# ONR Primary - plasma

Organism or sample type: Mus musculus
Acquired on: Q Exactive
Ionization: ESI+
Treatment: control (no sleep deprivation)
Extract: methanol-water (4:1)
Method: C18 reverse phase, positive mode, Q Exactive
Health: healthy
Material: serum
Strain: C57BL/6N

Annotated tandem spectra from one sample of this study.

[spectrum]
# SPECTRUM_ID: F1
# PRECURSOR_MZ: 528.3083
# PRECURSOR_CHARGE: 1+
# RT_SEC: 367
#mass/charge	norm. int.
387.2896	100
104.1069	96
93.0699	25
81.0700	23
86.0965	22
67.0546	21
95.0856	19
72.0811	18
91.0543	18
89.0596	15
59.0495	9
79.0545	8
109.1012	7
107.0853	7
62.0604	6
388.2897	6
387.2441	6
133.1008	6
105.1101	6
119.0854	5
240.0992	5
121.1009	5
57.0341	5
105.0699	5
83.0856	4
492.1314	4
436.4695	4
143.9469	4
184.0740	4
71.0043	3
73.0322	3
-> Level 3: LPE 22:5 | C27H46NO7P | [M+H]+.
Peak formulas, by exact mass: m/z 57.0341 C3H5O+; m/z 59.0495 C3H7O+; m/z 62.0604 C2H8NO+; m/z 67.0546 C5H7+; m/z 72.0811 C4H10N+; m/z 79.0545 C6H7+; m/z 81.0700 C6H9+; m/z 83.0856 C6H11+; m/z 91.0543 C7H7+; m/z 93.0699 C7H9+; m/z 95.0856 C7H11+; m/z 105.0699 C8H9+; m/z 107.0853 C8H11+; m/z 109.1012 C8H13+; m/z 119.0854 C9H11+; m/z 121.1009 C9H13+; m/z 133.1008 C10H13+; m/z 240.0992 C8H19NO5P+; m/z 387.2896 C25H39O3+

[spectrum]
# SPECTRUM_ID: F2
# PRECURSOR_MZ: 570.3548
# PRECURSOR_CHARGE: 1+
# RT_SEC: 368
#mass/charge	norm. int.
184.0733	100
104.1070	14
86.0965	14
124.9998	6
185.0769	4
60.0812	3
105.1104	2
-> Level 3: LPC 22:5 | C30H52NO7P | [M+H]+.
Peak formulas, by exact mass: m/z 86.0965 C5H12N+; m/z 104.1070 C5H14NO+; m/z 124.9998 C2H6O4P+; m/z 184.0733 C5H15NO4P+

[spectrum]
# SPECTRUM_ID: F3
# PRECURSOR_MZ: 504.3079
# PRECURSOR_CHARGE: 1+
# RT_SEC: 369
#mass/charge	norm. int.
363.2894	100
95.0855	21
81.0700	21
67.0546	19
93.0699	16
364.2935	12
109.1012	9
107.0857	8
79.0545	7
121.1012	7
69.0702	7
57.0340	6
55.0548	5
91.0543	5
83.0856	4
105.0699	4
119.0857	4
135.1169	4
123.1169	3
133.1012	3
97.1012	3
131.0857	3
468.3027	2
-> Fragments are those of a lysophosphatidylethanolamine. Mass fits LPE 20:3, C25H46NO7P, as [M+H]+.
Peak formulas, by exact mass: m/z 55.0548 C4H7+; m/z 57.0340 C3H5O+; m/z 67.0546 C5H7+; m/z 69.0702 C5H9+; m/z 79.0545 C6H7+; m/z 81.0700 C6H9+; m/z 83.0856 C6H11+; m/z 91.0543 C7H7+; m/z 93.0699 C7H9+; m/z 95.0855 C7H11+; m/z 105.0699 C8H9+; m/z 107.0857 C8H11+; m/z 109.1012 C8H13+; m/z 121.1012 C9H13+; m/z 363.2894 C23H39O3+

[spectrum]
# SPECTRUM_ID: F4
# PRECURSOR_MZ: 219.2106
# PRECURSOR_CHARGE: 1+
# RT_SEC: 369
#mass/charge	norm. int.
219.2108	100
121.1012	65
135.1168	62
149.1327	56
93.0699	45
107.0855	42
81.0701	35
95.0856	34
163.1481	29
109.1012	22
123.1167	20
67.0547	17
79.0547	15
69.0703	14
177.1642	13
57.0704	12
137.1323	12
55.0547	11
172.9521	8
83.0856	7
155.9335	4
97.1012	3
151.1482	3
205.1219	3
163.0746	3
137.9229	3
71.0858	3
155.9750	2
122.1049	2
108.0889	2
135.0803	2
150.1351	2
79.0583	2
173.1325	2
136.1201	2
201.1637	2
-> Composition C16H27+; not identified further. (p = 1.00).
Peak formulas, by exact mass: m/z 55.0547 C4H7+; m/z 57.0704 C4H9+; m/z 67.0547 C5H7+; m/z 69.0703 C5H9+; m/z 71.0858 C5H11+; m/z 79.0547 C6H7+; m/z 81.0701 C6H9+; m/z 83.0856 C6H11+; m/z 93.0699 C7H9+; m/z 95.0856 C7H11+; m/z 97.1012 C7H13+; m/z 107.0855 C8H11+; m/z 109.1012 C8H13+; m/z 121.1012 C9H13+ (loss of C7H14); m/z 123.1167 C9H15+ (loss of C7H12); m/z 135.1168 C10H15+ (loss of C6H12); m/z 137.1323 C10H17+ (loss of C6H10); m/z 149.1327 C11H17+ (loss of C5H10); m/z 151.1482 C11H19+ (loss of C5H8); m/z 163.1481 C12H19+ (loss of C4H8); m/z 177.1642 C13H21+ (loss of C3H6); m/z 219.2108 C16H27+ precursor

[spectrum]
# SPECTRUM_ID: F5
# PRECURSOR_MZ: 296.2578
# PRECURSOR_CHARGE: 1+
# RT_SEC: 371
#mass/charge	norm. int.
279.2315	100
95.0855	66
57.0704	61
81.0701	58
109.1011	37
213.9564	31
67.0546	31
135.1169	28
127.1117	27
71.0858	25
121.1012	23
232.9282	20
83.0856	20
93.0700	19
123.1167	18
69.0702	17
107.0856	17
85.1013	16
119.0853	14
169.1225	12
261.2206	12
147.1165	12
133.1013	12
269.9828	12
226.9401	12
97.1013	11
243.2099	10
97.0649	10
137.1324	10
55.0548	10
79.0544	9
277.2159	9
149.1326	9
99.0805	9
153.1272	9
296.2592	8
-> Composition C18H34NO2+; not identified further. (p = 1.00).
Peak formulas, by exact mass: m/z 55.0548 C4H7+; m/z 57.0704 C4H9+; m/z 67.0546 C5H7+; m/z 69.0702 C5H9+; m/z 71.0858 C5H11+; m/z 79.0544 C6H7+; m/z 81.0701 C6H9+; m/z 83.0856 C6H11+; m/z 85.1013 C6H13+; m/z 93.0700 C7H9+; m/z 95.0855 C7H11+; m/z 97.0649 C6H9O+; m/z 97.1013 C7H13+; m/z 99.0805 C6H11O+; m/z 107.0856 C8H11+; m/z 109.1011 C8H13+; m/z 119.0853 C9H11+; m/z 121.1012 C9H13+; m/z 123.1167 C9H15+; m/z 127.1117 C8H15O+; m/z 133.1013 C10H13+; m/z 135.1169 C10H15+; m/z 137.1324 C10H17+; m/z 147.1165 C11H15+; m/z 149.1326 C11H17+; m/z 153.1272 C10H17O+; m/z 169.1225 C10H17O2+; m/z 243.2099 C18H27+ (loss of 2 H2O + NH3); m/z 261.2206 C18H29O+ (loss of H2O + NH3); m/z 279.2315 C18H31O2+ (loss of NH3); m/z 296.2592 C18H34NO2+ precursor

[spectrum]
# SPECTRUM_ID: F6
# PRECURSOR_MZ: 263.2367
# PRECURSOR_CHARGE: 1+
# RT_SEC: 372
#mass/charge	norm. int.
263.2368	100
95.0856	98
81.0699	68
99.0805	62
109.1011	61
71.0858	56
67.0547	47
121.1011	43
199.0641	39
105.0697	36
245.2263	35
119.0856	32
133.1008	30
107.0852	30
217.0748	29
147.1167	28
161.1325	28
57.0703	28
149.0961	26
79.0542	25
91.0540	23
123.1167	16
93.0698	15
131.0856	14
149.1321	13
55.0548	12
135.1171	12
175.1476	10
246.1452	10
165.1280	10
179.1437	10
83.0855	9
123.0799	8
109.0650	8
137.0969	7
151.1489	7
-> Composition C18H31O+; not identified further. (p = 1.00).
Peak formulas, by exact mass: m/z 55.0548 C4H7+; m/z 57.0703 C4H9+; m/z 67.0547 C5H7+; m/z 71.0858 C5H11+; m/z 79.0542 C6H7+; m/z 81.0699 C6H9+; m/z 83.0855 C6H11+; m/z 91.0540 C7H7+; m/z 93.0698 C7H9+; m/z 95.0856 C7H11+; m/z 99.0805 C6H11O+; m/z 105.0697 C8H9+; m/z 107.0852 C8H11+; m/z 109.0650 C7H9O+; m/z 109.1011 C8H13+; m/z 119.0856 C9H11+; m/z 121.1011 C9H13+; m/z 123.0799 C8H11O+; m/z 123.1167 C9H15+; m/z 131.0856 C10H11+; m/z 133.1008 C10H13+; m/z 135.1171 C10H15+; m/z 137.0969 C9H13O+; m/z 147.1167 C11H15+; m/z 149.0961 C10H13O+; m/z 149.1321 C11H17+; m/z 151.1489 C11H19+; m/z 161.1325 C12H17+; m/z 165.1280 C11H17O+ (loss of C7H14); m/z 175.1476 C13H19+ (loss of C5H12O); m/z 179.1437 C12H19O+ (loss of C6H12); m/z 245.2263 C18H29+ (loss of H2O); m/z 263.2368 C18H31O+ precursor

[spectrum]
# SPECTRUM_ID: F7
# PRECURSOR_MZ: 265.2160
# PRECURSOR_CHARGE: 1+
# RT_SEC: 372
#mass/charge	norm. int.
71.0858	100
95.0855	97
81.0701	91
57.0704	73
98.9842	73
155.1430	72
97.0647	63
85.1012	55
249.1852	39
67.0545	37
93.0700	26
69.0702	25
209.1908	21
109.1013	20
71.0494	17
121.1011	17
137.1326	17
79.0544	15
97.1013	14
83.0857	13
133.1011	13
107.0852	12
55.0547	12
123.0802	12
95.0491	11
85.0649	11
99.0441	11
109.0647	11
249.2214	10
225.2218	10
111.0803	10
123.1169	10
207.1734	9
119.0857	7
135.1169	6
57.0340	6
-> Composition C17H29O2+; not identified further. (p = 0.92).
Peak formulas, by exact mass: m/z 55.0547 C4H7+; m/z 57.0340 C3H5O+; m/z 57.0704 C4H9+; m/z 67.0545 C5H7+; m/z 69.0702 C5H9+; m/z 71.0494 C4H7O+; m/z 71.0858 C5H11+; m/z 79.0544 C6H7+; m/z 81.0701 C6H9+; m/z 83.0857 C6H11+; m/z 85.0649 C5H9O+; m/z 85.1012 C6H13+; m/z 93.0700 C7H9+; m/z 95.0491 C6H7O+; m/z 95.0855 C7H11+; m/z 97.0647 C6H9O+; m/z 97.1013 C7H13+; m/z 99.0441 C5H7O2+; m/z 107.0852 C8H11+; m/z 109.0647 C7H9O+; m/z 109.1013 C8H13+; m/z 111.0803 C7H11O+; m/z 119.0857 C9H11+; m/z 121.1011 C9H13+; m/z 123.0802 C8H11O+; m/z 123.1169 C9H15+; m/z 133.1011 C10H13+; m/z 135.1169 C10H15+; m/z 137.1326 C10H17+; m/z 155.1430 C10H19O+; m/z 207.1734 C14H23O+ (loss of C3H6O); m/z 209.1908 C14H25O+ (loss of C3H4O); m/z 249.1852 C16H25O2+ (loss of CH4)

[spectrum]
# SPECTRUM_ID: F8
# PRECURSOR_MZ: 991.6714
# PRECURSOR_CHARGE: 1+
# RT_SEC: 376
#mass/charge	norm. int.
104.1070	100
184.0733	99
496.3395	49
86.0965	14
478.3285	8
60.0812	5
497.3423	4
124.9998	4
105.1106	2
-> Composition C48H101N2O14P2+; not identified further. Likely class: Glycerophospholipids. (p = 0.98).
Peak formulas, by exact mass: m/z 60.0812 C3H10N+; m/z 86.0965 C5H12N+; m/z 104.1070 C5H14NO+; m/z 124.9998 C2H6O4P+; m/z 184.0733 C5H15NO4P+; m/z 478.3285 C24H49NO6P+; m/z 496.3395 C24H51NO7P+

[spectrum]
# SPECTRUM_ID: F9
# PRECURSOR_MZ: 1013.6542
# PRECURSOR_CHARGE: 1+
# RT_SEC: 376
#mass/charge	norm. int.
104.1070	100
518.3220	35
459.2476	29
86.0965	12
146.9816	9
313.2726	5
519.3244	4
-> Composition C48H100N2NaO14P2+; not identified further. (p = 0.99).
Peak formulas, by exact mass: m/z 86.0965 C5H12N+; m/z 104.1070 C5H14NO+; m/z 146.9816 C2H5NaO4P+; m/z 313.2726 C19H37O3+

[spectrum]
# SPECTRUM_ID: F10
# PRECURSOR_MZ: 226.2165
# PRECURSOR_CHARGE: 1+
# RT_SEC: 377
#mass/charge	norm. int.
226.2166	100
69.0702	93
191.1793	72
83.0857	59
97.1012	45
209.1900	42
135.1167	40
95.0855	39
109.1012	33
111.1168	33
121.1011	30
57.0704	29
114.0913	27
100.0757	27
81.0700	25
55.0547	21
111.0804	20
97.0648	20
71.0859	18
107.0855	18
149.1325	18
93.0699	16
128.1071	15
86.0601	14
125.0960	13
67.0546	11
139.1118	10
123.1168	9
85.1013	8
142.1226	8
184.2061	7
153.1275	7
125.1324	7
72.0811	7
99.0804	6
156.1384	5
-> Level 3: related to FA 18:1 amide, with -C4H8 (-56.0626 Da). That gives C14H27NO ([M+H]+). Probably C4H8 fewer (shorter chain); the site is not known.
Peak formulas, by exact mass: m/z 55.0547 C4H7+; m/z 57.0704 C4H9+; m/z 67.0546 C5H7+; m/z 69.0702 C5H9+; m/z 71.0859 C5H11+; m/z 72.0811 C4H10N+; m/z 81.0700 C6H9+; m/z 83.0857 C6H11+; m/z 85.1013 C6H13+; m/z 86.0601 C4H8NO+; m/z 93.0699 C7H9+; m/z 95.0855 C7H11+; m/z 97.0648 C6H9O+; m/z 97.1012 C7H13+; m/z 100.0757 C5H10NO+; m/z 107.0855 C8H11+; m/z 109.1012 C8H13+; m/z 111.0804 C7H11O+; m/z 111.1168 C8H15+; m/z 114.0913 C6H12NO+; m/z 121.1011 C9H13+; m/z 123.1168 C9H15+; m/z 125.0960 C8H13O+; m/z 125.1324 C9H17+; m/z 128.1071 C7H14NO+ (loss of C7H14); m/z 139.1118 C9H15O+ (loss of C5H13N); m/z 142.1226 C8H16NO+ (loss of C6H12); m/z 149.1325 C11H17+ (loss of C3H11NO); m/z 153.1275 C10H17O+ (loss of C4H11N); m/z 156.1384 C9H18NO+ (loss of C5H10); m/z 184.2061 C12H26N+ (loss of C2H2O); m/z 191.1793 C14H23+ (loss of H2O + NH3); m/z 209.1900 C14H25O+ (loss of NH3); m/z 226.2166 C14H28NO+ precursor

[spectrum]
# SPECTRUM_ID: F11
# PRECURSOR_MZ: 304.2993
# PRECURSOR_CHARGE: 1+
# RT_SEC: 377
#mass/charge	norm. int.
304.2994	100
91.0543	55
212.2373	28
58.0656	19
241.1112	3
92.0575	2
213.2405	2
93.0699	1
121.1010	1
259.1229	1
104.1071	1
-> [M]+ of C21H38N: Benzododecinium, CCCCCCCCCCCC[N+](C)(C)Cc1ccccc1, or an isomer much like it. (p = 0.95).
Possible structures for C21H38N [M]+ (probability): Benzododecinium, CCCCCCCCCCCC[N+](C)(C)Cc1ccccc1 (0.95); other (0.05)
Peak formulas, by exact mass: m/z 58.0656 C3H8N+; m/z 91.0543 C7H7+; m/z 212.2373 C14H30N+ (loss of C7H8); m/z 304.2994 C21H38N+ precursor

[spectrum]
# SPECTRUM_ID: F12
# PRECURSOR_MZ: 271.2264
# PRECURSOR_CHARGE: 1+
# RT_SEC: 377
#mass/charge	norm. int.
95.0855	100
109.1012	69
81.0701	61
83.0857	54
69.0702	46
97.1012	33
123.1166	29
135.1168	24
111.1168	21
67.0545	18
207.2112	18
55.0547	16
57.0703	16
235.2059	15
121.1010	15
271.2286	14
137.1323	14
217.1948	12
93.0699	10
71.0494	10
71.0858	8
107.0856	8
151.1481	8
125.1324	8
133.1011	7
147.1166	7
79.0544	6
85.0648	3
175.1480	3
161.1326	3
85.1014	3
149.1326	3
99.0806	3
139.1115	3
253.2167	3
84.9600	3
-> Composition C16H31O3+; not identified further. (p = 1.00).
Peak formulas, by exact mass: m/z 55.0547 C4H7+; m/z 57.0703 C4H9+; m/z 67.0545 C5H7+; m/z 69.0702 C5H9+; m/z 71.0494 C4H7O+; m/z 71.0858 C5H11+; m/z 79.0544 C6H7+; m/z 81.0701 C6H9+; m/z 83.0857 C6H11+; m/z 93.0699 C7H9+; m/z 95.0855 C7H11+; m/z 97.1012 C7H13+; m/z 107.0856 C8H11+; m/z 109.1012 C8H13+; m/z 111.1168 C8H15+; m/z 121.1010 C9H13+; m/z 123.1166 C9H15+; m/z 125.1324 C9H17+; m/z 133.1011 C10H13+; m/z 135.1168 C10H15+; m/z 137.1323 C10H17+; m/z 147.1166 C11H15+; m/z 151.1481 C11H19+; m/z 207.2112 C15H27+ (loss of CH2O2 + H2O); m/z 217.1948 C16H25+ (loss of 3 H2O); m/z 235.2059 C16H27O+ (loss of 2 H2O); m/z 271.2286 C16H31O3+ precursor

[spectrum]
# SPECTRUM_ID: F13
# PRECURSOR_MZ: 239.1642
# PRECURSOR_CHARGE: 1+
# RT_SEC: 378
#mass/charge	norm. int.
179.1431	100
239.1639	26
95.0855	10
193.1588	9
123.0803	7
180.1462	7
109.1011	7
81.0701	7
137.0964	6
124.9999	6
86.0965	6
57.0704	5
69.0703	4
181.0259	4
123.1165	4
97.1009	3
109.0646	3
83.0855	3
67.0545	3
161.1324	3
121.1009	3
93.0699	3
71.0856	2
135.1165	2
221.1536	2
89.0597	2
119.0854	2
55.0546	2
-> Composition C14H23O3+; not identified further. (p = 1.00).
Peak formulas, by exact mass: m/z 57.0704 C4H9+; m/z 69.0703 C5H9+; m/z 81.0701 C6H9+; m/z 95.0855 C7H11+; m/z 109.1011 C8H13+; m/z 123.0803 C8H11O+; m/z 137.0964 C9H13O+; m/z 179.1431 C12H19O+ (loss of C2H4O2); m/z 193.1588 C13H21O+ (loss of CH2O2); m/z 239.1639 C14H23O3+ precursor

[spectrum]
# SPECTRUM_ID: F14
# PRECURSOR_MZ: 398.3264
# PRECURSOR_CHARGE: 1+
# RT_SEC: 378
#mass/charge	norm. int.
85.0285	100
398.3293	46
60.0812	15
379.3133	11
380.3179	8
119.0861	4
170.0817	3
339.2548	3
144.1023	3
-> Lipid: CAR 16:1 (C23H43NO4, [M+H]+).
Peak formulas, by exact mass: m/z 60.0812 C3H10N+; m/z 85.0285 C4H5O2+; m/z 398.3293 C23H44NO4+ precursor

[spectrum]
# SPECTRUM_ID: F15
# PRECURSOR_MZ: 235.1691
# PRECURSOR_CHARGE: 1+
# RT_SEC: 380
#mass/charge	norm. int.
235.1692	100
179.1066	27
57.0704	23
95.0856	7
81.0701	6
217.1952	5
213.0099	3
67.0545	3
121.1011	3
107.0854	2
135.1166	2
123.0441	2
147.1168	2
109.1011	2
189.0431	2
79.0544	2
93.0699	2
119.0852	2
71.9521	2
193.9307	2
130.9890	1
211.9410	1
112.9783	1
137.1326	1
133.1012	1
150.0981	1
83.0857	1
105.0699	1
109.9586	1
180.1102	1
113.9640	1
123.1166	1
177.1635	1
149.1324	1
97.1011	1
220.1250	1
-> Likely formula C15H22O2 ([M+H]+, ion C15H23O2+). (p = 0.97).
Possible structures for C15H22O2 [M+H]+ (probability): 3,5-Ditert-butyl-4-hydroxybenzaldehyde, CC(C)(C)c1cc(C=O)cc(C(C)(C)C)c1O (0.22); 3,5-Di-tert-butylsalicylaldehyde, CC(C)(C)c1cc(C=O)c(O)c(C(C)(C)C)c1 (0.13); 3,5-Di-tert-butylbenzoic acid, CC(C)(C)c1cc(C(=O)O)cc(C(C)(C)C)c1 (0.04); other (0.61)
Peak formulas, by exact mass: m/z 57.0704 C4H9+; m/z 67.0545 C5H7+; m/z 79.0544 C6H7+; m/z 81.0701 C6H9+; m/z 93.0699 C7H9+; m/z 95.0856 C7H11+; m/z 107.0854 C8H11+; m/z 109.1011 C8H13+; m/z 119.0852 C9H11+; m/z 121.1011 C9H13+; m/z 123.0441 C7H7O2+; m/z 135.1166 C10H15+; m/z 147.1168 C11H15+ (loss of C4H8O2); m/z 179.1066 C11H15O2+ (loss of C4H8); m/z 235.1692 C15H23O2+ precursor

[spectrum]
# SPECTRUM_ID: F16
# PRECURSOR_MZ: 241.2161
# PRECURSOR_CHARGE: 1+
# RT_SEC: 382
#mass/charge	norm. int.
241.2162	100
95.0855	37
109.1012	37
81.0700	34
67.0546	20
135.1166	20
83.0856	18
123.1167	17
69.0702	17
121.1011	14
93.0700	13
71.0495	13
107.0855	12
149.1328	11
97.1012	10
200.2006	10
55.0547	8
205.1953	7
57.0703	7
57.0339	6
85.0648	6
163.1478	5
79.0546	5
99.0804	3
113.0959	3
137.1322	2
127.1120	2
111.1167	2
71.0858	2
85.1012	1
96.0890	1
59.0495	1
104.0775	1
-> Composition C15H29O2+; not identified further. (p = 0.99).
Peak formulas, by exact mass: m/z 55.0547 C4H7+; m/z 57.0339 C3H5O+; m/z 57.0703 C4H9+; m/z 67.0546 C5H7+; m/z 69.0702 C5H9+; m/z 71.0495 C4H7O+; m/z 71.0858 C5H11+; m/z 79.0546 C6H7+; m/z 81.0700 C6H9+; m/z 83.0856 C6H11+; m/z 85.0648 C5H9O+; m/z 93.0700 C7H9+; m/z 95.0855 C7H11+; m/z 97.1012 C7H13+; m/z 99.0804 C6H11O+; m/z 107.0855 C8H11+; m/z 109.1012 C8H13+; m/z 111.1167 C8H15+; m/z 113.0959 C7H13O+; m/z 121.1011 C9H13+; m/z 123.1167 C9H15+; m/z 127.1120 C8H15O+; m/z 137.1322 C10H17+; m/z 163.1478 C12H19+ (loss of C3H10O2); m/z 205.1953 C15H25+ (loss of 2 H2O); m/z 241.2162 C15H29O2+ precursor

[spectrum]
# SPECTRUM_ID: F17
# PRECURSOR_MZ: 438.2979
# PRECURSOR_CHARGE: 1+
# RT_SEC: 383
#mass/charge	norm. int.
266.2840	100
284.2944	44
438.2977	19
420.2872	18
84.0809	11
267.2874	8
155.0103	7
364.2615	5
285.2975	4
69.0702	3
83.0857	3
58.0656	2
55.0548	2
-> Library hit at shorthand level: LPE O-16:1 | C21H44NO6P | [M+H]+.
Peak formulas, by exact mass: m/z 83.0857 C6H11+; m/z 84.0809 C5H10N+; m/z 155.0103 C3H8O5P+; m/z 266.2840 C18H36N+; m/z 284.2944 C18H38NO+; m/z 364.2615 C18H39NO4P+ (loss of C3H6O2); m/z 420.2872 C21H43NO5P+ (loss of H2O); m/z 438.2977 C21H45NO6P+ precursor

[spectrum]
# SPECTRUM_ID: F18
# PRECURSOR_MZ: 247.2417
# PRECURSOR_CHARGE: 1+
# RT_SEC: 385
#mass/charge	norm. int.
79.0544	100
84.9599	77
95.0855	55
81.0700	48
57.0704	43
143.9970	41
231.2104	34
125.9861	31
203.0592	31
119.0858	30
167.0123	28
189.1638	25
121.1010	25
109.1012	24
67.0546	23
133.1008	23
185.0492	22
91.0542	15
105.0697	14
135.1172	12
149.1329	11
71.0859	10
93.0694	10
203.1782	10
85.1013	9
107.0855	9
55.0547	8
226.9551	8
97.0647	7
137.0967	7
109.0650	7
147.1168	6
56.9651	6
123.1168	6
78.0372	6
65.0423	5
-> Composition C18H31+; not identified further. (p = 0.99).
Peak formulas, by exact mass: m/z 55.0547 C4H7+; m/z 57.0704 C4H9+; m/z 67.0546 C5H7+; m/z 71.0859 C5H11+; m/z 79.0544 C6H7+; m/z 81.0700 C6H9+; m/z 85.1013 C6H13+; m/z 91.0542 C7H7+; m/z 93.0694 C7H9+; m/z 95.0855 C7H11+; m/z 105.0697 C8H9+; m/z 107.0855 C8H11+; m/z 109.1012 C8H13+; m/z 119.0858 C9H11+; m/z 121.1010 C9H13+; m/z 123.1168 C9H15+; m/z 133.1008 C10H13+; m/z 135.1172 C10H15+; m/z 147.1168 C11H15+; m/z 149.1329 C11H17+ (loss of C7H14); m/z 189.1638 C14H21+ (loss of C4H10); m/z 231.2104 C17H27+ (loss of CH4)
